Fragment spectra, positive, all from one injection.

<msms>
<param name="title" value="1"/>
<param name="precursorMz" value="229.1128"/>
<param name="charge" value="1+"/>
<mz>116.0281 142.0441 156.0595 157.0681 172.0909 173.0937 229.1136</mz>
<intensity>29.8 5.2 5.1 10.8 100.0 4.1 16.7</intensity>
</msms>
[M+H]+ of Tebuthiuron (C9H16N4OS); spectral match. CNC(=O)N(C)c1nnc(C(C)(C)C)s1. (Organoheterocyclic compounds / Azoles). Elutes at 338 s.
Annotated peaks: 116.0281 = C3H6N3S+; 142.0441 = C5H8N3S+; 156.0595 = C6H10N3S+; 172.0909 = C7H14N3S+ (piece *N(C)c1nnc(C(C)(C)C)s1); 229.1136 = precursor

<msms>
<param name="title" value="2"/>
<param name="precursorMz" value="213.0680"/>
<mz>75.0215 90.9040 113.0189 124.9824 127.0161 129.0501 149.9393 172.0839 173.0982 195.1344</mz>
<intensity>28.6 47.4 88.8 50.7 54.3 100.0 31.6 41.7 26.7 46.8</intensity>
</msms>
Unassigned. Elutes at 339 s.

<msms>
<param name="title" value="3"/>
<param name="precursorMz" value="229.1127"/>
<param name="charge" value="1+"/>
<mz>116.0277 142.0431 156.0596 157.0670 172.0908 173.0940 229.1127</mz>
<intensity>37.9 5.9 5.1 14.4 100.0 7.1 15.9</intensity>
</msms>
[M+H]+ of Tebuthiuron (C9H16N4OS); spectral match. CNC(=O)N(C)c1nnc(C(C)(C)C)s1. Compound class: Organoheterocyclic compounds > Azoles. Elutes at 351 s.
Annotated peaks: 116.0277 = C3H6N3S+; 142.0431 = C5H8N3S+; 156.0596 = C6H10N3S+; 172.0908 = C7H14N3S+ (piece *N(C)c1nnc(C(C)(C)C)s1); 229.1127 = precursor

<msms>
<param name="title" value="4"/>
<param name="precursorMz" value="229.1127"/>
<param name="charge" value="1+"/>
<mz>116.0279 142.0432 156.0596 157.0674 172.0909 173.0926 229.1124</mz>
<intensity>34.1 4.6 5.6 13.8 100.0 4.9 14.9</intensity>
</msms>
[M+H]+, C9H16N4OS, CNC(=O)N(C)c1nnc(C(C)(C)C)s1, Tebuthiuron [level 2]. Class: Azoles. Elutes at 353 s.
Annotated peaks: 116.0279 = C3H6N3S+; 142.0432 = C5H8N3S+; 156.0596 = C6H10N3S+; 172.0909 = C7H14N3S+ (piece *N(C)c1nnc(C(C)(C)C)s1); 229.1124 = precursor

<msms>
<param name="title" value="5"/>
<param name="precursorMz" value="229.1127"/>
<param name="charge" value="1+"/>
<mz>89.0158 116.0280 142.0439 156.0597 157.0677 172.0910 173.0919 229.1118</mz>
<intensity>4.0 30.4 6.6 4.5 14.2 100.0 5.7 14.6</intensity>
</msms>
Tebuthiuron, C9H16N4OS, [M+H]+, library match (level 2). SMILES CNC(=O)N(C)c1nnc(C(C)(C)C)s1. Belongs to Azoles. Elutes at 366 s.
Annotated peaks: 116.0280 = C3H6N3S+; 142.0439 = C5H8N3S+; 156.0597 = C6H10N3S+; 172.0910 = C7H14N3S+ (piece *N(C)c1nnc(C(C)(C)C)s1); 229.1118 = precursor

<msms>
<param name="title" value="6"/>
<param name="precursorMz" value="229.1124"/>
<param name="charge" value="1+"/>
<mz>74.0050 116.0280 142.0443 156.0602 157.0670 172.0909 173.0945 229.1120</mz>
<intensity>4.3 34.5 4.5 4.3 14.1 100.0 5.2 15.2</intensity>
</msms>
C9H16N4OS, seen as [M+H]+. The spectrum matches Tebuthiuron, CNC(=O)N(C)c1nnc(C(C)(C)C)s1 (MSI level 2). (Azoles). Elutes at 367 s.
Annotated peaks: 116.0280 = C3H6N3S+; 142.0443 = C5H8N3S+; 156.0602 = C6H10N3S+; 172.0909 = C7H14N3S+ (piece *N(C)c1nnc(C(C)(C)C)s1); 229.1120 = precursor

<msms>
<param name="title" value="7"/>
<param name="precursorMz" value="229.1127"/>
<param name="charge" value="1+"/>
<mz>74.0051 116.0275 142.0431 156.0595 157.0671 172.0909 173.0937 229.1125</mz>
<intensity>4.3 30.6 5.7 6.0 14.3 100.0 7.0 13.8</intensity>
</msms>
Level 2: Tebuthiuron | C9H16N4OS | [M+H]+ | CNC(=O)N(C)c1nnc(C(C)(C)C)s1. Belongs to Organoheterocyclic compounds / Azoles. Elutes at 379 s.
Annotated peaks: 74.0051 = C2H4NS+; 116.0275 = C3H6N3S+; 142.0431 = C5H8N3S+; 156.0595 = C6H10N3S+; 172.0909 = C7H14N3S+ (piece *N(C)c1nnc(C(C)(C)C)s1); 229.1125 = precursor

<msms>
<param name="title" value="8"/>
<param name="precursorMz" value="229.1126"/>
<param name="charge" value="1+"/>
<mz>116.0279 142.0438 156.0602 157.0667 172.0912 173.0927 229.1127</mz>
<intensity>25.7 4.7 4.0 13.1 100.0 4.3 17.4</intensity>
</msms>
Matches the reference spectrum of Tebuthiuron. Formula C9H16N4OS, ion [M+H]+, structure CNC(=O)N(C)c1nnc(C(C)(C)C)s1. Class: Azoles. Elutes at 381 s.
Annotated peaks: 116.0279 = C3H6N3S+; 142.0438 = C5H8N3S+; 156.0602 = C6H10N3S+; 172.0912 = C7H14N3S+ (piece *N(C)c1nnc(C(C)(C)C)s1); 229.1127 = precursor

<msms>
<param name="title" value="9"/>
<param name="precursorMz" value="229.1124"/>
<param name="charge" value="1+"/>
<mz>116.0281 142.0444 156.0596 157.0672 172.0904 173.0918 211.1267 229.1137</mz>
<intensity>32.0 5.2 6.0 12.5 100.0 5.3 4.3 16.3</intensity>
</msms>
Tebuthiuron, C9H16N4OS, [M+H]+, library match (level 2). SMILES CNC(=O)N(C)c1nnc(C(C)(C)C)s1. (Azoles). Elutes at 394 s.
Annotated peaks: 116.0281 = C3H6N3S+; 142.0444 = C5H8N3S+; 156.0596 = C6H10N3S+; 172.0904 = C7H14N3S+ (piece *N(C)c1nnc(C(C)(C)C)s1); 229.1137 = precursor

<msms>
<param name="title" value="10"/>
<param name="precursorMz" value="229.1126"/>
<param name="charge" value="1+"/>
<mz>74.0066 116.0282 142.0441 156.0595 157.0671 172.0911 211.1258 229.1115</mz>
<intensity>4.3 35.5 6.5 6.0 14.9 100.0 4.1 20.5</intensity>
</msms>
[M+H]+ of Tebuthiuron (C9H16N4OS); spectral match. CNC(=O)N(C)c1nnc(C(C)(C)C)s1. Class: Organoheterocyclic compounds > Azoles. Elutes at 396 s.
Annotated peaks: 74.0066 = C2H4NS+; 116.0282 = C3H6N3S+; 142.0441 = C5H8N3S+; 156.0595 = C6H10N3S+; 172.0911 = C7H14N3S+ (piece *N(C)c1nnc(C(C)(C)C)s1); 229.1115 = precursor

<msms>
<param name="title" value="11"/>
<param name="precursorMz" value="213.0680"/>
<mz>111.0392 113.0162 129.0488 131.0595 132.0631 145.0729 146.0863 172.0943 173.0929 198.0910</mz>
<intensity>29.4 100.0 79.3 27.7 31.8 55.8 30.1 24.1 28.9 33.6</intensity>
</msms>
Unknown. Elutes at 405 s.

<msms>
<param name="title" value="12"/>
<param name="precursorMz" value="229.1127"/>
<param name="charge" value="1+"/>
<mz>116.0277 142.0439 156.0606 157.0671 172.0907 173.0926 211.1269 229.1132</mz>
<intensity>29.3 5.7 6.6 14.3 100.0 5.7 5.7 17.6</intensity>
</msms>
Tebuthiuron, C9H16N4OS, [M+H]+, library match (level 2). SMILES CNC(=O)N(C)c1nnc(C(C)(C)C)s1. Compound class: Organoheterocyclic compounds / Azoles. Elutes at 409 s.
Annotated peaks: 116.0277 = C3H6N3S+; 142.0439 = C5H8N3S+; 172.0907 = C7H14N3S+ (piece *N(C)c1nnc(C(C)(C)C)s1); 229.1132 = precursor

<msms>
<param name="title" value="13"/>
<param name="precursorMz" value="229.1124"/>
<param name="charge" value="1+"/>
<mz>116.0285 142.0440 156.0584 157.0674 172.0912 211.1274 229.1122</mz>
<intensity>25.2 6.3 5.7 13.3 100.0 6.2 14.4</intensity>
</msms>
[M+H]+ of Tebuthiuron (C9H16N4OS); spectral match. CNC(=O)N(C)c1nnc(C(C)(C)C)s1. Class: Organoheterocyclic compounds / Azoles. Elutes at 410 s.
Annotated peaks: 116.0285 = C3H6N3S+; 142.0440 = C5H8N3S+; 172.0912 = C7H14N3S+ (piece *N(C)c1nnc(C(C)(C)C)s1); 229.1122 = precursor

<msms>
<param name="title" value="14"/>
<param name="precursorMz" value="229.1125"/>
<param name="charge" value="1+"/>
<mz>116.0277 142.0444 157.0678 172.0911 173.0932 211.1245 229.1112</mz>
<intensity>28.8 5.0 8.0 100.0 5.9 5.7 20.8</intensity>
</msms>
Tebuthiuron, C9H16N4OS, [M+H]+, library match (level 2). SMILES CNC(=O)N(C)c1nnc(C(C)(C)C)s1. Class: Organoheterocyclic compounds > Azoles. Elutes at 412 s.
Annotated peaks: 116.0277 = C3H6N3S+; 142.0444 = C5H8N3S+; 172.0911 = C7H14N3S+ (piece *N(C)c1nnc(C(C)(C)C)s1); 229.1112 = precursor

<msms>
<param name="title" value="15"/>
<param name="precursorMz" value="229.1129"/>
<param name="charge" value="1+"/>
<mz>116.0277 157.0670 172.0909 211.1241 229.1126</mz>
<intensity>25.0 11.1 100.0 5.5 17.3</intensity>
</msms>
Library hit: Tebuthiuron; C9H16N4OS; [M+H]+; CNC(=O)N(C)c1nnc(C(C)(C)C)s1. (Azoles). Elutes at 423 s.
Annotated peaks: 116.0277 = C3H6N3S+; 172.0909 = C7H14N3S+ (piece *N(C)c1nnc(C(C)(C)C)s1); 229.1126 = precursor

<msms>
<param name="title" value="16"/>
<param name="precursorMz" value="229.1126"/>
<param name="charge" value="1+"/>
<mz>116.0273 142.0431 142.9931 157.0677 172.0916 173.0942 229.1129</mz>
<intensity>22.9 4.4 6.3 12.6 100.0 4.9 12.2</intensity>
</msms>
Tebuthiuron, C9H16N4OS, [M+H]+, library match (level 2). SMILES CNC(=O)N(C)c1nnc(C(C)(C)C)s1. Belongs to Organoheterocyclic compounds > Azoles. Elutes at 503 s.
Annotated peaks: 116.0273 = C3H6N3S+; 142.0431 = C5H8N3S+; 172.0916 = C7H14N3S+ (piece *N(C)c1nnc(C(C)(C)C)s1); 229.1129 = precursor

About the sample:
MS platform: maXis
This injection: material: pesticide standard mix 2; run type: standard; method: LC-MS/MS, qTOF maXis II HD
Study: Pesticide standards on the qTOF Maxis II HD in positive and negative ionisation mode. Collected for the EU project 3D-Plant2Cells
